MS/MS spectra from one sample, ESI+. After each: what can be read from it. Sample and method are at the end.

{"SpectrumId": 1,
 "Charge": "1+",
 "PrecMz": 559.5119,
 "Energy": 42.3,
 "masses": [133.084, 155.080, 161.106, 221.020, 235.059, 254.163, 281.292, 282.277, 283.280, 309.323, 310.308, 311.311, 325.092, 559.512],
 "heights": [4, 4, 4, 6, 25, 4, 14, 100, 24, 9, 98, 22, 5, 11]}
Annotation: C34H68N2NaO2+; most likely C34H68N2O2 as [M+Na]+. No structure assigned. Another ion of the same compound would help confirm this. Observed at 19.5 min.
Peak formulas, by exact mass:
281.292: C18H37N2+
282.277: C18H36NO+
309.323: C20H41N2+
310.308: C20H40NO+
559.512: precursor

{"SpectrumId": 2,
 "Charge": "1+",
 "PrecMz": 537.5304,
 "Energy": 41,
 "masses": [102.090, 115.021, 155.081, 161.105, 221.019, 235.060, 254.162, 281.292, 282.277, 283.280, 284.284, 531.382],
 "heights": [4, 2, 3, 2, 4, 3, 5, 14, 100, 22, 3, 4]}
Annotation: C34H69N2O2+; most likely C34H68N2O2 as [M+H]+. No structure assigned. Observed at 19.6 min.
Peak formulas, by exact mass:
102.090: C5H12NO+
281.292: C18H37N2+
282.277: C18H36NO+
Chance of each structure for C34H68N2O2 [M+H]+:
N-[2-(hexadecanoylamino)ethyl]hexadecanamide, CCCCCCCCCCCCCCCC(=O)NCCNC(=O)CCCCCCCCCCCCCCC, p=50%
not listed, p=50%

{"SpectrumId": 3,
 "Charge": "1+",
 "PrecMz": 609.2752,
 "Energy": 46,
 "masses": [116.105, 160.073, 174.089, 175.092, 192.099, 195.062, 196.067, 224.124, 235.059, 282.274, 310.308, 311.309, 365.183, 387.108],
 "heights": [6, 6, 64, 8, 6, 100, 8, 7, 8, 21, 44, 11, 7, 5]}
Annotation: Level 3: C33H40N2O9 | [M+H]+ | Reserpine or isomer | COC(=O)C1C2CC3c4[nH]c5cc(OC)ccc5c4CCN3CC2CC(OC(=O)c2cc(OC)c(OC)c(OC)c2)C1OC. Observed at 19.6 min.
Peak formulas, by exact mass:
174.089: C11H12NO+
192.099: C11H14NO2+
195.062: C10H11O4+
365.183: C22H25N2O3+

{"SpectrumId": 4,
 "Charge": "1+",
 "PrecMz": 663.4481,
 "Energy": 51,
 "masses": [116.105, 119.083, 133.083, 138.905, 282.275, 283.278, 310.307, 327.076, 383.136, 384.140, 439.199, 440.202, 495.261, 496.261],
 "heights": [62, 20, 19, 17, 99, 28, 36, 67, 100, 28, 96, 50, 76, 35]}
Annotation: Level 4: C37H55FN8O2 | [M+H]+. Observed at 19.7 min.
Peak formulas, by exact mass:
116.105: C6H14NO+
310.307: C20H40NO+
383.136: C17H16FN8O2+
439.199: C21H24FN8O2+
440.202: C21H25FN8O2+•
495.261: C25H32FN8O2+

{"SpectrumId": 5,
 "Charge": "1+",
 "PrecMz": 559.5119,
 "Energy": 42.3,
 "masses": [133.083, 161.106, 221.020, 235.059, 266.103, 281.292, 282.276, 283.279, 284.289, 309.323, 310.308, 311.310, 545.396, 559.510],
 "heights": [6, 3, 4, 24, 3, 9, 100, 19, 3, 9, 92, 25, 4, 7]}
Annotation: C34H68N2NaO2+; most likely C34H68N2O2 as [M+Na]+. No structure assigned. Another ion of the same compound would help confirm this. Observed at 19.7 min.
Peak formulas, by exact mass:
281.292: C18H37N2+
282.276: C18H36NO+
309.323: C20H41N2+
310.308: C20H40NO+
559.510: precursor

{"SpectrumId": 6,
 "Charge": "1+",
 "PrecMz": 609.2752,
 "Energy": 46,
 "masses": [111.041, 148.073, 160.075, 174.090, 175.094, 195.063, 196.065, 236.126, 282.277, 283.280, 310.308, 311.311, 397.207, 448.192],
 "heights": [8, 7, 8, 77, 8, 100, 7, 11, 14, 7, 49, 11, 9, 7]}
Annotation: Reserpine, COC(=O)C1C2CC3c4[nH]c5cc(OC)ccc5c4CCN3CC2CC(OC(=O)c2cc(OC)c(OC)c(OC)c2)C1OC or a close isomer (C33H40N2O9, [M+H]+). Observed at 19.8 min.
Peak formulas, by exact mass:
160.075: C10H10NO+
174.090: C11H12NO+
195.063: C10H11O4+
236.126: C13H18NO3+
397.207: C23H29N2O4+
448.192: C23H30NO8+
Chance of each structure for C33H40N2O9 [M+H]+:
Reserpine, COC(=O)C1C2CC3c4[nH]c5cc(OC)ccc5c4CCN3CC2CC(OC(=O)c2cc(OC)c(OC)c(OC)c2)C1OC, p=49%
Methoserpidine, COC(=O)C1C2CC3c4[nH]c5ccc(OC)cc5c4CCN3CC2CC(OC(=O)c2cc(OC)c(OC)c(OC)c2)C1OC, p=12%
not listed, p=39%

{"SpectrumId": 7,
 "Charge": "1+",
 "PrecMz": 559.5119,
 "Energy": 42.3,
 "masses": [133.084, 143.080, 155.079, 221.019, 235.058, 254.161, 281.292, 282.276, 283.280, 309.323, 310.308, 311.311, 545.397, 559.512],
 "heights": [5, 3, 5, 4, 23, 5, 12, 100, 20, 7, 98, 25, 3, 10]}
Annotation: C34H68N2NaO2+; most likely C34H68N2O2 as [M+Na]+. No structure assigned. Another ion of the same compound would help confirm this. Observed at 19.9 min.
Peak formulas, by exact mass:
281.292: C18H37N2+
282.276: C18H36NO+
309.323: C20H41N2+
310.308: C20H40NO+
559.512: precursor

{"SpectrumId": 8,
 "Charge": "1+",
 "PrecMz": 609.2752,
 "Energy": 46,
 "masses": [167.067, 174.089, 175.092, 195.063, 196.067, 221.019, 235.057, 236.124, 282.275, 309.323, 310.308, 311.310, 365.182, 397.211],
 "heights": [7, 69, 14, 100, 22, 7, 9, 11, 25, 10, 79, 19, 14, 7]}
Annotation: Reserpine, COC(=O)C1C2CC3c4[nH]c5cc(OC)ccc5c4CCN3CC2CC(OC(=O)c2cc(OC)c(OC)c(OC)c2)C1OC or a close isomer (C33H40N2O9, [M+H]+). Observed at 20.0 min.
Peak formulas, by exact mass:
174.089: C11H12NO+
195.063: C10H11O4+
235.057: C12H11O5+
365.182: C22H25N2O3+
Chance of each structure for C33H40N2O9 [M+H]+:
Reserpine, COC(=O)C1C2CC3c4[nH]c5cc(OC)ccc5c4CCN3CC2CC(OC(=O)c2cc(OC)c(OC)c(OC)c2)C1OC, p=49%
Methoserpidine, COC(=O)C1C2CC3c4[nH]c5ccc(OC)cc5c4CCN3CC2CC(OC(=O)c2cc(OC)c(OC)c(OC)c2)C1OC, p=12%
not listed, p=39%

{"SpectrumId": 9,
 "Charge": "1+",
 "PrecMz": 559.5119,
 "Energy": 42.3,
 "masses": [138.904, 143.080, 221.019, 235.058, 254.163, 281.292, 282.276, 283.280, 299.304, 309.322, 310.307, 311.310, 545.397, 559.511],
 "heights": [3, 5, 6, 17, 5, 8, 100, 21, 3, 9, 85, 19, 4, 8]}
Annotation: C34H68N2NaO2+; most likely C34H68N2O2 as [M+Na]+. No structure assigned. Another ion of the same compound would help confirm this. Observed at 20.0 min.
Peak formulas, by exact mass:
143.080: C6H11N2O2+
281.292: C18H37N2+
282.276: C18H36NO+
309.322: C20H41N2+
310.307: C20H40NO+
559.511: precursor

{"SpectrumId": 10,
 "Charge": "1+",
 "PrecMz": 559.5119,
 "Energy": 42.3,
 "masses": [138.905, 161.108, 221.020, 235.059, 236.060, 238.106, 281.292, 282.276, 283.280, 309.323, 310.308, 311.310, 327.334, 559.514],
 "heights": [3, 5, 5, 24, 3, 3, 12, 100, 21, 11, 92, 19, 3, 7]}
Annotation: C34H68N2NaO2+; most likely C34H68N2O2 as [M+Na]+. No structure assigned. Another ion of the same compound would help confirm this. Observed at 20.2 min.
Peak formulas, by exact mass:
281.292: C18H37N2+
282.276: C18H36NO+
309.323: C20H41N2+
310.308: C20H40NO+
559.514: precursor

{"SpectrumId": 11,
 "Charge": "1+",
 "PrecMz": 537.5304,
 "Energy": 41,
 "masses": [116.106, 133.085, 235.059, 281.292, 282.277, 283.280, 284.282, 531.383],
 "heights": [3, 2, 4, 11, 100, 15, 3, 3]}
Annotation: C34H69N2O2+; most likely C34H68N2O2 as [M+H]+. No structure assigned. Observed at 20.3 min.
Peak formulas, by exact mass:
281.292: C18H37N2+
282.277: C18H36NO+
Chance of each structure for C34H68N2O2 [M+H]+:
N-[2-(hexadecanoylamino)ethyl]hexadecanamide, CCCCCCCCCCCCCCCC(=O)NCCNC(=O)CCCCCCCCCCCCCCC, p=50%
not listed, p=50%

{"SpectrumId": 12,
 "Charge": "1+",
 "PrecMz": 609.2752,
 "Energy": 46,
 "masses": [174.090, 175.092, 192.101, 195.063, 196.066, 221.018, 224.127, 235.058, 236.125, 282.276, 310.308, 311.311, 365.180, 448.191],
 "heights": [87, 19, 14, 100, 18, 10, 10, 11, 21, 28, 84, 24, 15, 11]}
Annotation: Reserpine, COC(=O)C1C2CC3c4[nH]c5cc(OC)ccc5c4CCN3CC2CC(OC(=O)c2cc(OC)c(OC)c(OC)c2)C1OC or a close isomer (C33H40N2O9, [M+H]+). Observed at 20.3 min.
Peak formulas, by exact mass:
174.090: C11H12NO+
192.101: C11H14NO2+
195.063: C10H11O4+
221.018: C9H5N2O5+
224.127: C12H18NO3+
235.058: C12H11O5+
236.125: C13H18NO3+
365.180: C19H27NO6+•
448.191: C23H30NO8+
Chance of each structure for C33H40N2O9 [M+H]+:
Reserpine, COC(=O)C1C2CC3c4[nH]c5cc(OC)ccc5c4CCN3CC2CC(OC(=O)c2cc(OC)c(OC)c(OC)c2)C1OC, p=49%
Methoserpidine, COC(=O)C1C2CC3c4[nH]c5ccc(OC)cc5c4CCN3CC2CC(OC(=O)c2cc(OC)c(OC)c(OC)c2)C1OC, p=12%
not listed, p=39%

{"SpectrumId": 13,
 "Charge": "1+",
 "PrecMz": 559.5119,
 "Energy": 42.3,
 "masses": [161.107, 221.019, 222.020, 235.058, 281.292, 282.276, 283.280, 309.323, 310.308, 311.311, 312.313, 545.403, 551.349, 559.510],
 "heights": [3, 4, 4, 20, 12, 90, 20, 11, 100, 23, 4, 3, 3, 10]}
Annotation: C34H68N2NaO2+; most likely C34H68N2O2 as [M+Na]+. No structure assigned. Another ion of the same compound would help confirm this. Observed at 20.4 min.
Peak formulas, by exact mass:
281.292: C18H37N2+
282.276: C18H36NO+
309.323: C20H41N2+
310.308: C20H40NO+
559.510: precursor

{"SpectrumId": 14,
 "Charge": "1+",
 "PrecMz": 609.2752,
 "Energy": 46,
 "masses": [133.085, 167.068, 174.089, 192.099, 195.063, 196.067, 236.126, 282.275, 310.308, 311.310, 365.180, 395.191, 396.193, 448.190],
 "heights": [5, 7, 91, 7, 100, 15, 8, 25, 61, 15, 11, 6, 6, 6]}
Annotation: Reserpine, COC(=O)C1C2CC3c4[nH]c5cc(OC)ccc5c4CCN3CC2CC(OC(=O)c2cc(OC)c(OC)c(OC)c2)C1OC or a close isomer (C33H40N2O9, [M+H]+). Observed at 20.5 min.
Peak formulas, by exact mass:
167.068: C9H11O3+
174.089: C11H12NO+
195.063: C10H11O4+
236.126: C13H18NO3+
396.193: C27H26NO2+
448.190: C23H30NO8+
Chance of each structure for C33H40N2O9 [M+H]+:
Reserpine, COC(=O)C1C2CC3c4[nH]c5cc(OC)ccc5c4CCN3CC2CC(OC(=O)c2cc(OC)c(OC)c(OC)c2)C1OC, p=49%
Methoserpidine, COC(=O)C1C2CC3c4[nH]c5ccc(OC)cc5c4CCN3CC2CC(OC(=O)c2cc(OC)c(OC)c(OC)c2)C1OC, p=12%
not listed, p=39%

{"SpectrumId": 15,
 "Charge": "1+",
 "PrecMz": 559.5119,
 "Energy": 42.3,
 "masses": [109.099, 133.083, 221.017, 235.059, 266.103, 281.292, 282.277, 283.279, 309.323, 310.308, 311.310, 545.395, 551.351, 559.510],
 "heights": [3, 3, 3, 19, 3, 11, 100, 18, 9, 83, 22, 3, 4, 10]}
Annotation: C34H68N2NaO2+; most likely C34H68N2O2 as [M+Na]+. No structure assigned. Another ion of the same compound would help confirm this. Observed at 20.5 min.
Peak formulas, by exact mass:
281.292: C18H37N2+
282.277: C18H36NO+
309.323: C20H41N2+
310.308: C20H40NO+
559.510: precursor

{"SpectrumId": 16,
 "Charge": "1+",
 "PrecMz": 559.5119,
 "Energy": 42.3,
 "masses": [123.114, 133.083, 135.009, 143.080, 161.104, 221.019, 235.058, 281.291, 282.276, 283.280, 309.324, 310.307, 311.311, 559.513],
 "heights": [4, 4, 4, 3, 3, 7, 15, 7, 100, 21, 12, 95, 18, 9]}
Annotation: C34H68N2NaO2+; most likely C34H68N2O2 as [M+Na]+. No structure assigned. Another ion of the same compound would help confirm this. Observed at 20.7 min.
Peak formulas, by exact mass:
281.291: C18H37N2+
282.276: C18H36NO+
309.324: C20H41N2+
310.307: C20H40NO+
559.513: precursor

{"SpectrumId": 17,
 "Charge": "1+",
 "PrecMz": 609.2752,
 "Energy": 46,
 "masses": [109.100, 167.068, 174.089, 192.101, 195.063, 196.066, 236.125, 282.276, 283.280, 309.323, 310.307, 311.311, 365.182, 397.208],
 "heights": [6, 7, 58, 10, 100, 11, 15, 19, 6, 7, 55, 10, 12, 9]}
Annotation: Formula C33H40N2O9, ion [M+H]+. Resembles Reserpine (COC(=O)C1C2CC3c4[nH]c5cc(OC)ccc5c4CCN3CC2CC(OC(=O)c2cc(OC)c(OC)c(OC)c2)C1OC) but not peak for peak; possibly an isomer. (Alkaloids and derivatives > Yohimbine alkaloids). Observed at 20.8 min.
Peak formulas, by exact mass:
174.089: C11H12NO+
192.101: C11H14NO2+
195.063: C10H11O4+
236.125: C13H18NO3+
365.182: C22H25N2O3+
397.208: C23H29N2O4+

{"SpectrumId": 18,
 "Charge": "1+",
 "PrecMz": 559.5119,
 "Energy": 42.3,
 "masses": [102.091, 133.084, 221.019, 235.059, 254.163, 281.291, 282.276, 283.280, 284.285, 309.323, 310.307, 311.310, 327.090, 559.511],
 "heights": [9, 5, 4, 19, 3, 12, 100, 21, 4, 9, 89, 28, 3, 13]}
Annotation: C34H68N2NaO2+; most likely C34H68N2O2 as [M+Na]+. No structure assigned. Another ion of the same compound would help confirm this. Observed at 20.9 min.
Peak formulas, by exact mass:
102.091: C5H12NO+
281.291: C18H37N2+
282.276: C18H36NO+
309.323: C20H41N2+
310.307: C20H40NO+
559.511: precursor

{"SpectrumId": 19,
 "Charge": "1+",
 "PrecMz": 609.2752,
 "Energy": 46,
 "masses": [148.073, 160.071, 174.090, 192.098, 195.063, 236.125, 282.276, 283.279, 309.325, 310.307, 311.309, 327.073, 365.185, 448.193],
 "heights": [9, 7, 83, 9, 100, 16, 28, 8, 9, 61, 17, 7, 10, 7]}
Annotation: Reserpine, COC(=O)C1C2CC3c4[nH]c5cc(OC)ccc5c4CCN3CC2CC(OC(=O)c2cc(OC)c(OC)c(OC)c2)C1OC or a close isomer (C33H40N2O9, [M+H]+). Observed at 21.0 min.
Peak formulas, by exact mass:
174.090: C11H12NO+
195.063: C10H11O4+
236.125: C13H18NO3+
327.073: C20H11N2O3+
365.185: C22H25N2O3+
448.193: C23H30NO8+
Chance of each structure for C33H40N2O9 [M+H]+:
Reserpine, COC(=O)C1C2CC3c4[nH]c5cc(OC)ccc5c4CCN3CC2CC(OC(=O)c2cc(OC)c(OC)c(OC)c2)C1OC, p=49%
Methoserpidine, COC(=O)C1C2CC3c4[nH]c5ccc(OC)cc5c4CCN3CC2CC(OC(=O)c2cc(OC)c(OC)c(OC)c2)C1OC, p=12%
not listed, p=39%

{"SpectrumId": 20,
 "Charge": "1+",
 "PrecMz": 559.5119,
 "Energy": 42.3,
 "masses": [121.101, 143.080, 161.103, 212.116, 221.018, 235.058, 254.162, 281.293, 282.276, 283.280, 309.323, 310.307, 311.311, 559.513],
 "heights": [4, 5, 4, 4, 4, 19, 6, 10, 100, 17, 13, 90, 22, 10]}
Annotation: C34H68N2NaO2+; most likely C34H68N2O2 as [M+Na]+. No structure assigned. Another ion of the same compound would help confirm this. Observed at 21.0 min.
Peak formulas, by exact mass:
143.080: C6H11N2O2+
281.293: C18H37N2+
282.276: C18H36NO+
309.323: C20H41N2+
310.307: C20H40NO+
559.513: precursor

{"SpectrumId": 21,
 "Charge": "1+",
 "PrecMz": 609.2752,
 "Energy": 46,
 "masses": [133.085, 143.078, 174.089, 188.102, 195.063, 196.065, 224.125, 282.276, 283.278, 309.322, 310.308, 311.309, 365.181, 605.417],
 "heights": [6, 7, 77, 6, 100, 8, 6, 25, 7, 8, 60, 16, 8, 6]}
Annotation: Reserpine, COC(=O)C1C2CC3c4[nH]c5cc(OC)ccc5c4CCN3CC2CC(OC(=O)c2cc(OC)c(OC)c(OC)c2)C1OC or a close isomer (C33H40N2O9, [M+H]+). Observed at 21.1 min.
Peak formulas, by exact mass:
174.089: C11H12NO+
195.063: C10H11O4+
224.125: C12H18NO3+
Chance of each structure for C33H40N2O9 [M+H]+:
Reserpine, COC(=O)C1C2CC3c4[nH]c5cc(OC)ccc5c4CCN3CC2CC(OC(=O)c2cc(OC)c(OC)c(OC)c2)C1OC, p=49%
Methoserpidine, COC(=O)C1C2CC3c4[nH]c5ccc(OC)cc5c4CCN3CC2CC(OC(=O)c2cc(OC)c(OC)c(OC)c2)C1OC, p=12%
not listed, p=39%

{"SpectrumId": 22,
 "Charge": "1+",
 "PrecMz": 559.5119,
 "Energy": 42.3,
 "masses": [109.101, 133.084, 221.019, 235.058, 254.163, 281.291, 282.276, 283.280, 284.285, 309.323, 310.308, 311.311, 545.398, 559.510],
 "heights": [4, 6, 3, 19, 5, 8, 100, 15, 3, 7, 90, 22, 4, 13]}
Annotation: C34H68N2NaO2+; most likely C34H68N2O2 as [M+Na]+. No structure assigned. Another ion of the same compound would help confirm this. Observed at 21.2 min.
Peak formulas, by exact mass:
281.291: C18H37N2+
282.276: C18H36NO+
309.323: C20H41N2+
310.308: C20H40NO+
559.510: precursor

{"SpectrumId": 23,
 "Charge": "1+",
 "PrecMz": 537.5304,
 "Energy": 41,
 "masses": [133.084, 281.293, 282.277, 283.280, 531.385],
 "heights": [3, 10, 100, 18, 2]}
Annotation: Ion formula C34H69N2O2+; adduct and structure open. Observed at 21.3 min.
Peak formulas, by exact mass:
281.293: C18H37N2+
282.277: C18H36NO+

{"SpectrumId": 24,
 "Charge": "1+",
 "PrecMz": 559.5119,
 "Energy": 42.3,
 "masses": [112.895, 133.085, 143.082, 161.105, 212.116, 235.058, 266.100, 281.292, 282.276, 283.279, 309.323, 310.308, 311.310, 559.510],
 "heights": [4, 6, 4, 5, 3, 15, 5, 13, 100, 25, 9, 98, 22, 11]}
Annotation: C34H68N2NaO2+; most likely C34H68N2O2 as [M+Na]+. No structure assigned. Another ion of the same compound would help confirm this. Observed at 21.4 min.
Peak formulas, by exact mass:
281.292: C18H37N2+
282.276: C18H36NO+
309.323: C20H41N2+
310.308: C20H40NO+
559.510: precursor

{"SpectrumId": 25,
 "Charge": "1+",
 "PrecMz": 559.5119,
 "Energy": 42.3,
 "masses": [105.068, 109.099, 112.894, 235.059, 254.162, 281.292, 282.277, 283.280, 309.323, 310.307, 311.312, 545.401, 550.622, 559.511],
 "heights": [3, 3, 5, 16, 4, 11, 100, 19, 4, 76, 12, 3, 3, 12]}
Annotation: C34H68N2NaO2+; most likely C34H68N2O2 as [M+Na]+. No structure assigned. Another ion of the same compound would help confirm this. Observed at 21.5 min.
Peak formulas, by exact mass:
281.292: C18H37N2+
282.277: C18H36NO+
309.323: C20H41N2+
310.307: C20H40NO+
559.511: precursor

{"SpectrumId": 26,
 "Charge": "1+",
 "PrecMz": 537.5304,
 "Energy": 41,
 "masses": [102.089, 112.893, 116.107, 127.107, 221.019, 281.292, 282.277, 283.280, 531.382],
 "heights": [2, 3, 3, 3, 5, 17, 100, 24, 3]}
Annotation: Ion formula C34H69N2O2+; adduct and structure open. Observed at 21.6 min.
Peak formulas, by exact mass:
281.292: C18H37N2+
282.277: C18H36NO+

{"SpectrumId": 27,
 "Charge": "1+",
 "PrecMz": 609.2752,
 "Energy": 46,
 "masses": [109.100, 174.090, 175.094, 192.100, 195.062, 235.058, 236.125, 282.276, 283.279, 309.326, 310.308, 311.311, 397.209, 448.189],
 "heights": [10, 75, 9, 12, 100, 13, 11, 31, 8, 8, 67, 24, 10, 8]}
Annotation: Reserpine, COC(=O)C1C2CC3c4[nH]c5cc(OC)ccc5c4CCN3CC2CC(OC(=O)c2cc(OC)c(OC)c(OC)c2)C1OC or a close isomer (C33H40N2O9, [M+H]+). Observed at 21.7 min.
Peak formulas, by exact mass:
109.100: C8H13+
174.090: C11H12NO+
192.100: C11H14NO2+
195.062: C10H11O4+
235.058: C12H11O5+
397.209: C23H29N2O4+
448.189: C30H26NO3+
Chance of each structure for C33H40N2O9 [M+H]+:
Reserpine, COC(=O)C1C2CC3c4[nH]c5cc(OC)ccc5c4CCN3CC2CC(OC(=O)c2cc(OC)c(OC)c(OC)c2)C1OC, p=49%
Methoserpidine, COC(=O)C1C2CC3c4[nH]c5ccc(OC)cc5c4CCN3CC2CC(OC(=O)c2cc(OC)c(OC)c(OC)c2)C1OC, p=12%
not listed, p=39%

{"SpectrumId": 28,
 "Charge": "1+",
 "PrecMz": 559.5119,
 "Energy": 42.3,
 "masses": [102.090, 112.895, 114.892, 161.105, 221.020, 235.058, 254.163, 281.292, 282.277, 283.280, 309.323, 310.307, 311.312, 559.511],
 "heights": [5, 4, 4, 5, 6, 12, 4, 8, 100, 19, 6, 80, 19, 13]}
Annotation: C34H68N2NaO2+; most likely C34H68N2O2 as [M+Na]+. No structure assigned. Another ion of the same compound would help confirm this. Observed at 21.7 min.
Peak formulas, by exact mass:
102.090: C5H12NO+
281.292: C18H37N2+
282.277: C18H36NO+
309.323: C20H41N2+
310.307: C20H40NO+
559.511: precursor

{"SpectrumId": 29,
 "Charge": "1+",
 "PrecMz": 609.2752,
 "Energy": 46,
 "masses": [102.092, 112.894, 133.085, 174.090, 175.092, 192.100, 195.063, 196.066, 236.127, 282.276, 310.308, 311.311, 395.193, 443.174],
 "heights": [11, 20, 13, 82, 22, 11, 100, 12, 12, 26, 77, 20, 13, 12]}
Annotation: Reserpine, COC(=O)C1C2CC3c4[nH]c5cc(OC)ccc5c4CCN3CC2CC(OC(=O)c2cc(OC)c(OC)c(OC)c2)C1OC or a close isomer (C33H40N2O9, [M+H]+). Observed at 21.8 min.
Peak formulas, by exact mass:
174.090: C11H12NO+
192.100: C11H14NO2+
195.063: C10H11O4+
236.127: C13H18NO3+
395.193: C23H27N2O4+
Chance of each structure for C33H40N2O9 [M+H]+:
Reserpine, COC(=O)C1C2CC3c4[nH]c5cc(OC)ccc5c4CCN3CC2CC(OC(=O)c2cc(OC)c(OC)c(OC)c2)C1OC, p=48%
Methoserpidine, COC(=O)C1C2CC3c4[nH]c5ccc(OC)cc5c4CCN3CC2CC(OC(=O)c2cc(OC)c(OC)c(OC)c2)C1OC, p=12%
not listed, p=40%

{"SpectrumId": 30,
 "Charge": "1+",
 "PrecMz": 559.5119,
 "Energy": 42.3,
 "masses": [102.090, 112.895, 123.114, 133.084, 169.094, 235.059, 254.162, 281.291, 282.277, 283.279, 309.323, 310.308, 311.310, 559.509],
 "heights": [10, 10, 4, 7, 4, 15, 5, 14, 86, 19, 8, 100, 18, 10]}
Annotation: C34H68N2NaO2+; most likely C34H68N2O2 as [M+Na]+. No structure assigned. Another ion of the same compound would help confirm this. Observed at 21.9 min.
Peak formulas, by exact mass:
102.090: C5H12NO+
282.277: C18H36NO+
309.323: C20H41N2+
310.308: C20H40NO+
559.509: precursor

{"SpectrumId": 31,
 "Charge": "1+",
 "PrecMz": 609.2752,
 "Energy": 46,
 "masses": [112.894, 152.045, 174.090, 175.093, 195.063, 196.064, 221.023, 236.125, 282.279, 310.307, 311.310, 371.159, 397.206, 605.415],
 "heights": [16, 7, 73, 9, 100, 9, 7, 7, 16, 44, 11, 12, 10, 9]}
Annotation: Reserpine, COC(=O)C1C2CC3c4[nH]c5cc(OC)ccc5c4CCN3CC2CC(OC(=O)c2cc(OC)c(OC)c(OC)c2)C1OC or a close isomer (C33H40N2O9, [M+H]+). Observed at 22.3 min.
Peak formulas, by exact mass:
174.090: C11H12NO+
195.063: C10H11O4+
371.159: C20H23N2O5+
397.206: C20H31NO7+•
Chance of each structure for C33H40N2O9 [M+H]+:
Reserpine, COC(=O)C1C2CC3c4[nH]c5cc(OC)ccc5c4CCN3CC2CC(OC(=O)c2cc(OC)c(OC)c(OC)c2)C1OC, p=48%
Methoserpidine, COC(=O)C1C2CC3c4[nH]c5ccc(OC)cc5c4CCN3CC2CC(OC(=O)c2cc(OC)c(OC)c(OC)c2)C1OC, p=12%
not listed, p=40%

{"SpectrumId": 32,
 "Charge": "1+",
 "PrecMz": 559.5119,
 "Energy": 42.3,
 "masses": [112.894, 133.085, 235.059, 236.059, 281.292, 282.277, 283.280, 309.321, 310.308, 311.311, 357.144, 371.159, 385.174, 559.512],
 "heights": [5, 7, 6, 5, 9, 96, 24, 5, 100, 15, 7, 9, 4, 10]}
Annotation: C34H68N2NaO2+; most likely C34H68N2O2 as [M+Na]+. No structure assigned. Another ion of the same compound would help confirm this. Observed at 22.4 min.
Peak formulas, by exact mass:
281.292: C18H37N2+
282.277: C18H36NO+
310.308: C20H40NO+
559.512: precursor

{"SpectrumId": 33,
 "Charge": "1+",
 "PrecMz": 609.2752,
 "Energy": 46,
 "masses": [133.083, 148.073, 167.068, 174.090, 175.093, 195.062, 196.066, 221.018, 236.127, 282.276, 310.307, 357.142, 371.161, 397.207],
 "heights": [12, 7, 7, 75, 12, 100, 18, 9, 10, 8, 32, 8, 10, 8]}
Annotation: [M+H]+ of C33H40N2O9. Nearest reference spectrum Reserpine, COC(=O)C1C2CC3c4[nH]c5cc(OC)ccc5c4CCN3CC2CC(OC(=O)c2cc(OC)c(OC)c(OC)c2)C1OC; the fit is partial, so an isomer is as likely. Compound class: Yohimbine alkaloids. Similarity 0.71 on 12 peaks. Observed at 22.5 min.
Peak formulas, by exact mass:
174.090: C11H12NO+
195.062: C10H11O4+
236.127: C13H18NO3+

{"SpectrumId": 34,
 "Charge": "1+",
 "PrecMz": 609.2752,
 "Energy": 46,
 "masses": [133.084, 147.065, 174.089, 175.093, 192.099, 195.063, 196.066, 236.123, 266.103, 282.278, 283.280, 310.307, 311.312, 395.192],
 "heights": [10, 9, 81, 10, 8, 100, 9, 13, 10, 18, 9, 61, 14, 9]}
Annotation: Reserpine, COC(=O)C1C2CC3c4[nH]c5cc(OC)ccc5c4CCN3CC2CC(OC(=O)c2cc(OC)c(OC)c(OC)c2)C1OC or a close isomer (C33H40N2O9, [M+H]+). Observed at 22.8 min.
Peak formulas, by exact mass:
147.065: C6H11O4+
174.089: C11H12NO+
195.063: C10H11O4+
395.192: C23H27N2O4+
Chance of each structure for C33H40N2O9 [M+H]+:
Reserpine, COC(=O)C1C2CC3c4[nH]c5cc(OC)ccc5c4CCN3CC2CC(OC(=O)c2cc(OC)c(OC)c(OC)c2)C1OC, p=49%
Methoserpidine, COC(=O)C1C2CC3c4[nH]c5ccc(OC)cc5c4CCN3CC2CC(OC(=O)c2cc(OC)c(OC)c(OC)c2)C1OC, p=12%
not listed, p=39%

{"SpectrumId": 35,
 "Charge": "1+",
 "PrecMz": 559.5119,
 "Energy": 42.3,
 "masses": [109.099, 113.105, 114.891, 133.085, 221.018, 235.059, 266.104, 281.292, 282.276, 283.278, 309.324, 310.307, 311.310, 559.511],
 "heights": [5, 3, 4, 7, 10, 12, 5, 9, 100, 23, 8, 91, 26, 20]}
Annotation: C34H68N2NaO2+; most likely C34H68N2O2 as [M+Na]+. No structure assigned. Another ion of the same compound would help confirm this. Observed at 22.8 min.
Peak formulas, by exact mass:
109.099: C8H13+
281.292: C18H37N2+
282.276: C18H36NO+
309.324: C20H41N2+
310.307: C20H40NO+
559.511: precursor

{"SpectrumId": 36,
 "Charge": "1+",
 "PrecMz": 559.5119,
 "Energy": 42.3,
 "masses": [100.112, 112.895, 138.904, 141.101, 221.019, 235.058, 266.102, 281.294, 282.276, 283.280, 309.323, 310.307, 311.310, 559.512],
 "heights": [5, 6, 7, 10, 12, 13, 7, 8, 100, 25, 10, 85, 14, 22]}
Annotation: C34H68N2NaO2+; most likely C34H68N2O2 as [M+Na]+. No structure assigned. Another ion of the same compound would help confirm this. Observed at 23.0 min.
Peak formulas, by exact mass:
100.112: C6H14N+
141.101: C7H13N2O+
281.294: C18H37N2+
282.276: C18H36NO+
309.323: C20H41N2+
310.307: C20H40NO+
559.512: precursor

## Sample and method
Organism or sample type: Homo sapiens
MS platform: Agilent 6550 QTOF
Material: follicular fluid
Method: HILIC positive mode
Sample metadata: fertility status: Control; sample source: Follicular fluid
Dataset: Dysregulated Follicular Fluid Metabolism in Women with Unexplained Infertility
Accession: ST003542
